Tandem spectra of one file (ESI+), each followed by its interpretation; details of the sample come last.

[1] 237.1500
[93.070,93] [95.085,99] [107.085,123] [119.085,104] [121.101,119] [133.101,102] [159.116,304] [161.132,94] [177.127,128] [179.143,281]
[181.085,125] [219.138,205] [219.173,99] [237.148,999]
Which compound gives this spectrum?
Composition C14H21O3+; not identified further. RT 6.5 min.
Peak formulas, by exact mass: 93.070: C7H9+ | 95.085: C7H11+ | 107.085: C8H11+ | 119.085: C9H11+ | 161.132: C12H17+ | 177.127: C12H17O+ | 179.143: C12H19O+ | 181.085: C10H13O3+ | 219.138: C14H19O2+ | 237.148: C14H21O3+ precursor

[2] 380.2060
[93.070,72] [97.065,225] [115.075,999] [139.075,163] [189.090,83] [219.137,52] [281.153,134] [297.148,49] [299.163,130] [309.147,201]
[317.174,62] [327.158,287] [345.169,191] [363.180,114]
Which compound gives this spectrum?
Ion C20H30NO6+, likely [M+NH4]+ of C20H26O6; structure open. RT 6.6 min.
Peak formulas, by exact mass: 93.070: C7H9+ | 97.065: C6H9O+ | 115.075: C6H11O2+ | 139.075: C8H11O2+ | 189.090: C12H13O2+ | 219.137: C14H19O2+ | 281.153: C19H21O2+ | 297.148: C19H21O3+ | 299.163: C19H23O3+ | 309.147: C20H21O3+ | 317.174: C19H25O4+ | 327.158: C20H23O4+ | 345.169: C20H25O5+ | 363.180: C20H27O6+
Ranked candidates for C20H26O6 [M+NH4]+: Enmein, C=C1C(=O)C23CC1CCC2C12COC(O)C1C(C)(C)C(O)CC2OC3=O, p=19% | CC1CC2OC(=O)C3(C)C(=O)CCC(C)(C23)C1(O)CCC1C=COC1=O, p=4% | none of these, p=77%

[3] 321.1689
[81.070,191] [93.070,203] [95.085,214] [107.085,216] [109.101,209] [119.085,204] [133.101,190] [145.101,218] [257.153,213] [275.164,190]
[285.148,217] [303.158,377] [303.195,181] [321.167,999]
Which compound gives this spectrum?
Composition C18H25O5+; not identified further. RT 6.6 min.
Peak formulas, by exact mass: 81.070: C6H9+ | 93.070: C7H9+ | 95.085: C7H11+ | 107.085: C8H11+ | 109.101: C8H13+ | 119.085: C9H11+ | 257.153: C17H21O2+ | 275.164: C17H23O3+ | 285.148: C18H21O3+ | 303.158: C18H23O4+ | 321.167: C18H25O5+ precursor
